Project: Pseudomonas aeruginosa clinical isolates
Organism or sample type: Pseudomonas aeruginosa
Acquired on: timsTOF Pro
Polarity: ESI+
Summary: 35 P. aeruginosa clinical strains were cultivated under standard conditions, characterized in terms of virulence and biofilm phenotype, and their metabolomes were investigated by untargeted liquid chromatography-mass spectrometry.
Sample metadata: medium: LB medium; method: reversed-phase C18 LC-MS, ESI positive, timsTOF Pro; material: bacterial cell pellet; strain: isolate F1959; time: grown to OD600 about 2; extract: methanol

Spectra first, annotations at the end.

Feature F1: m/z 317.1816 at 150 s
65.0376:4 70.0647:5[C4H8N+] 74.0238:4 79.0551:3 86.0958:100[C5H12N+] 87.0536:11 87.1013:4 98.9831:4 113.0579:3 116.0322:6 117.0284:6 130.0480:6 133.0617:16[C4H9N2O3+] 134.0606:3 135.0640:2 137.0506:4 139.0413:3 140.1065:4 143.1161:6 157.1335:66[C8H17N2O+] 158.1388:3 176.1192:3 181.0431:3 181.1061:4 184.1436:3 185.1281:7[C9H17N2O2+] 191.0771:4[C5H11N4O4+] 233.0061:2
Feature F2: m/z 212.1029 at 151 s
56.0479:3 60.0438:4[C2H6NO+] 70.0648:37[C4H8N+] 77.0379:4 77.0532:3 84.9600:3 86.0975:3 105.0436:4 107.0494:4[C7H7O+] 114.0940:4 118.0667:3 121.9917:3 125.0707:100[C6H9N2O+ (C3H5NO2 lost)] 126.0733:10 136.0753:3 138.1300:4 145.0748:3 150.9619:3 153.0660:23[C7H9N2O2+ (C2H5NO lost)] 154.0697:4 155.1533:4 164.9665:3 169.0766:14 181.0578:3 195.0770:18[C9H11N2O3+ (NH3 lost)] 196.0803:3 198.0761:3 212.1038:5[precursor]
Feature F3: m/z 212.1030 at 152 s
68.0483:5 70.0649:54[C4H8N+] 84.0784:2 84.9600:2 86.0954:4 93.0579:2 98.0597:4 101.1085:2 115.0583:2 118.0633:3 125.0711:100[C6H9N2O+ (C3H5NO2 lost)] 126.0745:7 132.1024:3 136.0768:2 140.0897:2 142.0513:3 142.0638:2 153.0665:37[C7H9N2O2+ (C2H5NO lost)] 154.0667:6 155.8890:2 166.9558:2 167.0626:2 169.0750:8 170.0831:4 195.0764:15[C9H11N2O3+ (NH3 lost)] 195.1233:2 196.0808:3 212.1042:3[precursor]
Feature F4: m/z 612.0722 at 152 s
82.0301:3 97.0317:3 98.9859:4 112.0511:100[C4H6N3O+] 113.0346:15[C4H5N2O2+] 113.0541:9 120.0443:3 122.0234:4 162.0656:10[C8H8N3O+] 163.0483:5 167.0448:3 176.9944:13[C5H6O5P+] 177.0314:3 178.0614:13[C8H8N3O2+] 190.0609:4[C9H8N3O2+] 195.0049:3 209.0543:6 227.0651:6 274.9705:3 288.0352:10 289.0222:12[C9H10N2O7P+] 306.0475:28 329.8173:3 332.9894:3 368.0008:6 386.0168:15 594.0565:8 612.0760:10[precursor]
Feature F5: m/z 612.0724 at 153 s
80.0489:4 96.0462:3 97.0297:5 98.9841:5[H4O4P+] 108.0444:3 112.0504:100[C4H6N3O+] 113.0145:3 113.0343:22[C4H5N2O2+] 113.0490:4 120.0475:5 122.9859:4 135.0555:3 136.0499:4 158.9836:4 162.0666:19[C8H8N3O+] 172.0499:7 176.9944:13[C5H6O5P+] 178.0604:13[C8H8N3O2+] 190.0600:7 206.1293:5[C11H16N3O+] 227.0648:5 288.0385:16 289.0214:13 306.0496:20 307.0377:5 386.0135:17 386.9974:4 612.0742:8[precursor]
Feature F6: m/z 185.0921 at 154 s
56.0494:6[C3H6N+] 60.0440:12[C2H6NO+] 61.0100:7 68.0493:7[C4H6N+] 69.0553:7 70.0644:100[C4H8N+] 71.0684:5 81.0453:5[C4H5N2+] 83.0594:5 89.0406:4 91.0534:6[C7H7+ (CH6N2O3 lost)] 92.0577:5 94.0646:9[C6H8N+ (C2H5NO3 lost)] 97.9567:10 98.0601:28[C5H8NO+ (C3H5NO2 lost)] 99.0624:6 112.0752:9[C6H10NO+ (C2H3NO2 lost)] 120.9532:10 121.0754:5[C7H9N2+ (CH2O2 + H2O lost)] 121.9517:5 130.0637:7 137.0732:4 138.9624:5 139.0863:18[C7H11N2O+ (CH2O2 lost)] 149.0729:6 157.0968:20[C7H13N2O2+ (CO lost)] 167.1178:6 185.0942:34[precursor]
Feature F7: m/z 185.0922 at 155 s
60.0439:15[C2H6NO+] 61.0100:2 70.0646:100[C4H8N+] 71.0672:4 96.0811:2 98.0596:8[C5H8NO+ (C3H5NO2 lost)] 139.0869:22[C7H11N2O+ (CH2O2 lost)] 140.0891:4 153.0642:3 157.0971:15[C7H13N2O2+ (CO lost)] 185.0917:14[precursor]
Feature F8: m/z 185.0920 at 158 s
60.0440:23[C2H6NO+] 70.0645:100[C4H8N+] 71.0692:5 98.0586:2 139.0868:9[C7H11N2O+ (CH2O2 lost)] 157.0973:8[C7H13N2O2+ (CO lost)] 167.0812:3 185.0927:14[precursor]
Feature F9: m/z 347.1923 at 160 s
60.0437:26[C2H6NO+] 69.0691:15[C5H9+] 70.0278:3 72.0802:3 84.0433:43 85.0272:6 86.0956:100[C5H12N+] 101.0715:7[C4H9N2O+] 105.0667:7[C3H9N2O2+] 119.0360:3 126.0545:3 130.0501:47[C5H8NO3+] 131.0525:4 135.0292:3 136.0616:44 147.0767:58[C5H11N2O3+] 148.0577:3 148.0782:3 152.0560:4 171.0773:3 173.1273:12 189.0861:3 199.0725:5[C8H11N2O4+] 201.1245:4[C9H17N2O3+] 216.0977:11[C8H14N3O4+] 217.0821:20[C8H13N2O5+] 234.1083:61[C8H16N3O5+] 235.1125:7
Feature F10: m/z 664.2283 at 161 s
56.0479:9 84.0440:100[C4H6NO+] 85.0291:7[C4H5O2+] 85.0476:7 102.0543:65[C4H8NO2+] 122.0575:5 130.0506:9[C5H8NO3+] 131.0526:6 141.1373:5 148.0605:23[C5H10NO4+] 149.1076:4[C9H13N2+] 163.0487:5 167.0829:6 186.0752:5 195.0788:6 213.0865:5[C9H13N2O4+] 230.0775:6[C8H12N3O5+] 231.0983:17[C9H15N2O5+] 241.0807:29[C8H11N5O4+•] 242.0916:5[C13H12N3O2+] 259.0931:39[C10H15N2O6+] 342.1289:5[C14H20N3O7+] 343.1347:7 370.1270:15[C17H22O9+•] 388.1335:12 481.1621:6[C13H29N4O15+] 517.1772:11 664.2318:6[precursor]
Feature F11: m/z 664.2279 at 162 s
56.0497:3 84.0441:100[C4H6NO+] 85.0471:6 94.0684:4 97.0297:4 102.0556:71[C4H8NO2+] 122.0589:8 129.0653:5[C5H9N2O2+] 130.0508:7[C5H8NO3+] 136.0630:4 139.0855:4 148.0608:51[C5H10NO4+] 167.0820:20[C8H11N2O2+] 186.0754:4 195.0758:6[C9H11N2O3+] 213.0864:6[C9H13N2O4+] 231.0994:6 241.0820:57[C10H13N2O5+] 242.0860:8 259.0933:60[C10H15N2O6+] 261.1089:5[C10H17N2O6+] 277.1005:8 342.1297:8[C14H20N3O7+] 352.1165:4 370.1234:21[C15H20N3O8+] 388.1368:9 406.1454:9[C15H24N3O10+] 517.1795:7
Feature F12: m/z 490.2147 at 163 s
60.0443:4 70.0640:33 74.0589:18 84.0446:5[C4H6NO+] 86.0963:3 88.0384:4 97.0791:4 121.0728:5 127.0492:3 150.0564:4 152.0555:4 169.0966:8[C8H13N2O2+] 171.0802:5[C12H11O+] 187.1095:4 189.0887:4 203.1023:100[C8H15N2O4+] 204.1057:4 208.0717:4[C9H10N3O3+] 217.0812:19[C8H13N2O5+] 218.0842:6 228.1308:4 256.1324:4 272.1134:4 274.1376:7 275.1401:5[C15H19N2O3+] 276.1150:4 288.1191:8[C11H18N3O6+] 330.0385:4
Feature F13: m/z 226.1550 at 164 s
55.0537:3 70.0648:35[C4H8N+] 84.0803:15[C5H10N+] 112.0757:4 125.0712:34[C6H9N2O+] 126.0753:2 129.1022:4 153.0668:4 154.0741:5 181.1329:7[C10H17N2O+ (CH3NO lost)] 209.1282:100[C11H17N2O2+ (NH3 lost)] 210.1315:18 226.1559:18[precursor]
Feature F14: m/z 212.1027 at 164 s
70.0649:45[C4H8N+] 71.0673:6 86.0963:4[C5H12N+] 87.0994:3 98.0596:4[C5H8NO+] 114.0905:3 125.0710:100[C6H9N2O+ (C3H5NO2 lost)] 126.0743:5 127.0860:2 138.1277:2 150.9612:3 153.0664:23[C7H9N2O2+ (C2H5NO lost)] 165.0462:3 169.0777:8 170.0840:2 175.1182:2 183.1499:3 184.1504:3 194.9501:3 195.0768:65[C9H11N2O3+ (NH3 lost)] 196.0801:17 198.0801:8 212.1012:3[precursor]
Feature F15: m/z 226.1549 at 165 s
70.0645:22[C4H8N+] 84.0803:9[C5H10N+] 98.0597:2 125.0713:24[C6H9N2O+] 129.1036:2 153.0659:3 154.0741:4 181.1335:5[C10H17N2O+ (CH3NO lost)] 209.1284:100[C11H17N2O2+ (NH3 lost)] 210.1314:11 226.1550:18[precursor]
Feature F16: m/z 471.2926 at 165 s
70.0645:39[C4H8N+] 72.0812:2 84.0435:5[C4H6NO+] 84.0803:22[C5H10N+] 86.0957:3 101.0724:2 129.1023:19[C6H13N2O+] 130.0509:11[C5H8NO3+] 147.0768:14[C5H11N2O3+] 227.1023:3 228.1706:3 244.1299:100[C10H18N3O4+] 245.1308:13 471.2918:4[precursor]
Feature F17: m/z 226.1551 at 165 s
70.0645:19[C4H8N+] 84.0802:15[C5H10N+] 112.0759:2 125.0709:27[C6H9N2O+] 129.1018:2 153.0663:3 154.0732:3 181.1335:6[C10H17N2O+ (CH3NO lost)] 209.1286:100[C11H17N2O2+ (NH3 lost)] 210.1322:11 226.1558:26[precursor]
Feature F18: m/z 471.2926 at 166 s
70.0647:55[C4H8N+] 84.0435:7 84.0805:33[C5H10N+] 86.0957:2 101.1075:3 129.1022:16[C6H13N2O+] 130.0498:10[C5H8NO3+] 147.0769:13[C5H11N2O3+] 226.1542:3 227.1045:3 244.1294:100[C10H18N3O4+] 245.1319:10 261.1445:3 471.2918:3[precursor]
Feature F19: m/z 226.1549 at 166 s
70.0645:21[C4H8N+] 84.0802:10[C5H10N+] 125.0712:20[C6H9N2O+] 154.0737:4 181.1334:8[C10H17N2O+ (CH3NO lost)] 209.1287:100[C11H17N2O2+ (NH3 lost)] 210.1322:10 226.1553:20[precursor]
Feature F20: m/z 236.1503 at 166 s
56.0487:20[C3H6N+] 68.0484:2 70.0645:100[C4H8N+] 71.0674:5 72.0800:13[C4H10N+] 84.0438:24[C4H6NO+] 84.0803:85[C5H10N+] 85.0827:8 86.0962:4[C5H12N+] 110.0721:3 115.0862:2 129.1017:15[C6H13N2O+] 130.0504:5 138.1281:4[C9H16N+ (C2H2N4O lost)]
Feature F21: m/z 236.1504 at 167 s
55.0536:5[C4H7+] 56.0490:17[C3H6N+] 70.0644:94[C4H8N+] 71.0686:4 72.0799:13[C4H10N+] 82.0650:3 84.0443:26[C4H6NO+] 84.0804:100[C5H10N+] 85.0839:6 129.1021:19[C6H13N2O+] 130.0497:6 138.1271:4
Feature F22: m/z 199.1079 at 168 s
56.0487:17[C3H6N+] 70.0645:100[C4H8N+] 72.9369:4 79.9493:3 84.0453:6[C4H6NO+] 84.0806:8[C5H10N+] 97.0766:25[C5H9N2+] 116.9347:4 116.9727:11 120.9396:6 125.0714:34[C6H9N2O+ (C3H6O2 lost)] 125.1168:5 129.1039:4 131.0367:3 136.0766:6[C8H10NO+ (CH5NO2 lost)] 138.9528:19 150.9836:5 151.0869:5[C8H11N2O+ (CH4O2 lost)] 153.1022:33[C8H13N2O+ (CH2O2 lost)] 154.0527:3 156.9604:12 156.9748:5 157.9601:9 170.1359:5 195.1189:5 199.1085:14[precursor]

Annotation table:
F1 (317.1816): Ion C13H25N4O5+, likely [M+H]+ of C13H24N4O5; structure open. Class: Polypeptides. Confidence 0.96.
Chance of each structure for C13H24N4O5 [M+H]+: Ala-Ile-Asn, CCC(C)C(NC(=O)C(C)N)C(=O)NC(CC(N)=O)C(=O)O (0.16); none of these (0.84)
F2 (212.1029): Ion C9H14N3O3+, likely [M+H]+ of C9H13N3O3; structure open. Class: Carboxylic acids and derivatives.
Chance of each structure for C9H13N3O3 [M+H]+: NC(=O)CC1NC(=O)C2CCCN2C1=O (in silico) (0.12); none of these (0.88)
F3 (212.1030): Ion C9H14N3O3+, likely [M+H]+ of C9H13N3O3; structure open. Class: Carboxylic acids and derivatives.
Chance of each structure for C9H13N3O3 [M+H]+: NC(=O)CC1NC(=O)C2CCCN2C1=O (in silico) (0.12); none of these (0.88)
F4 (612.0722): Ion C18H24N5O15P2+, likely [M+H]+ of C18H23N5O15P2; structure open. Class: Pyrimidine nucleotides. Confidence 0.92.
Chance of each structure for C18H23N5O15P2 [M+H]+: Nc1ccn(C2OC3COP(=O)(O)OC4C(COP(=O)(O)OC3C2O)OC(n2ccc(=O)[nH]c2=O)C4O)c(=O)n1 (0.11); Nc1ccn(C2OC(COP(=O)(O)OC3C(CO)OC(n4ccc(=O)[nH]c4=O)C3O)C3OP(=O)(O)OC32)c(=O)n1 (in silico) (0.06); none of these (0.83)
F5 (612.0724): Ion C18H24N5O15P2+, likely [M+H]+ of C18H23N5O15P2; structure open. Class: Pyrimidine nucleotides.
Chance of each structure for C18H23N5O15P2 [M+H]+: Nc1ccn(C2OC3COP(=O)(O)OC4C(COP(=O)(O)OC3C2O)OC(n2ccc(=O)[nH]c2=O)C4O)c(=O)n1 (0.11); Nc1ccn(C2OC(COP(=O)(O)OC3C(CO)OC(n4ccc(=O)[nH]c4=O)C3O)C3OP(=O)(O)OC32)c(=O)n1 (in silico) (0.06); none of these (0.83)
F6 (185.0921): Ion C8H13N2O3+, likely [M+H]+ of C8H12N2O3; structure open. Class: Carboxylic acids and derivatives.
Chance of each structure for C8H12N2O3 [M+H]+: O=C1NC(CO)C(=O)N2CCCC12 (0.29); 7-(hydroxymethyl)-5,8-diazaspiro[3.5]nonane-6,9-dione, O=C1NC2(CCC2)C(=O)NC1CO (0.10); 2-[[(2S)-pyrrolidine-2-carbonyl]amino]prop-2-enoic acid, C=C(NC(=O)C1CCCN1)C(=O)O (in silico) (0.05); none of these (0.56)
F7 (185.0922): The ion is C8H13N2O3+. Class: Carboxylic acids and derivatives.
Chance of each structure for C8H12N2O3 [M+H]+: O=C1NC(CO)C(=O)N2CCCC12 (0.47); none of these (0.53)
F8 (185.0920): The ion is C8H13N2O3+. Class: Carboxylic acids and derivatives. Confidence 1.00.
Chance of each structure for C8H12N2O3 [M+H]+: O=C1NC(CO)C(=O)N2CCCC12 (0.47); none of these (0.53)
F9 (347.1923): Ion C14H27N4O6+, likely [M+H]+ of C14H26N4O6; structure open. Class: Polypeptides. Confidence 0.97.
F10 (664.2283): Ion C25H38N5O16+, likely [M+H]+ of C25H37N5O16; structure open.
Chance of each structure for C25H37N5O16 [M+H]+: NC(CCC(=O)O)C(=O)NC(CCC(=O)O)C(=O)NC(CCC(=O)O)C(=O)NC(CCC(=O)O)C(=O)NC(CCC(=O)O)C(=O)O (in silico) (0.12); none of these (0.88)
F11 (664.2279): Ion C25H38N5O16+, likely [M+H]+ of C25H37N5O16; structure open. Confidence 0.93.
Chance of each structure for C25H37N5O16 [M+H]+: NC(CCC(=O)O)C(=O)NC(CCC(=O)O)C(=O)NC(CCC(=O)O)C(=O)NC(CCC(=O)O)C(=O)NC(CCC(=O)O)C(=O)O (in silico) (0.12); none of these (0.88)
F12 (490.2147): Ion C19H32N5O10+, likely [M+H]+ of C19H31N5O10; structure open. Class: Polypeptides.
F13 (226.1550): Ion C11H20N3O2+, likely [M+H]+ of C11H19N3O2; structure open. Class: Carboxylic acids and derivatives. Confidence 0.82.
Chance of each structure for C11H19N3O2 [M+H]+: NCCCCC1NC(=O)C2CCCN2C1=O (0.30); none of these (0.70)
F14 (212.1027): Ion C9H14N3O3+, likely [M+H]+ of C9H13N3O3; structure open. Class: Carboxylic acids and derivatives.
Chance of each structure for C9H13N3O3 [M+H]+: NC(=O)CC1NC(=O)C2CCCN2C1=O (in silico) (0.12); none of these (0.88)
F15 (226.1549): Ion C11H20N3O2+, likely [M+H]+ of C11H19N3O2; structure open. Class: Carboxylic acids and derivatives.
Chance of each structure for C11H19N3O2 [M+H]+: NCCCCC1NC(=O)C2CCCN2C1=O (0.30); none of these (0.70)
F16 (471.2926): The ion is C21H39N6O6+. Class: Carboxylic acids and derivatives. Confidence 1.00.
F17 (226.1551): Ion C11H20N3O2+, likely [M+H]+ of C11H19N3O2; structure open. Class: Carboxylic acids and derivatives.
Chance of each structure for C11H19N3O2 [M+H]+: NCCCCC1NC(=O)C2CCCN2C1=O (0.30); none of these (0.70)
F18 (471.2926): The ion is C21H39N6O6+. Class: Carboxylic acids and derivatives. Confidence 1.00.
F19 (226.1549): Ion C11H20N3O2+, likely [M+H]+ of C11H19N3O2; structure open. Confidence 0.82.
Chance of each structure for C11H19N3O2 [M+H]+: NCCCCC1NC(=O)C2CCCN2C1=O (0.30); none of these (0.70)
F20 (236.1503): The ion is C11H18N5O+. Another ion of the same compound would help confirm this. Confidence 0.93.
F21 (236.1504): The ion is C11H18N5O+. Another ion of the same compound would help confirm this. Confidence 0.95.
F22 (199.1079): The ion is C9H15N2O3+. Class: Carboxylic acids and derivatives.
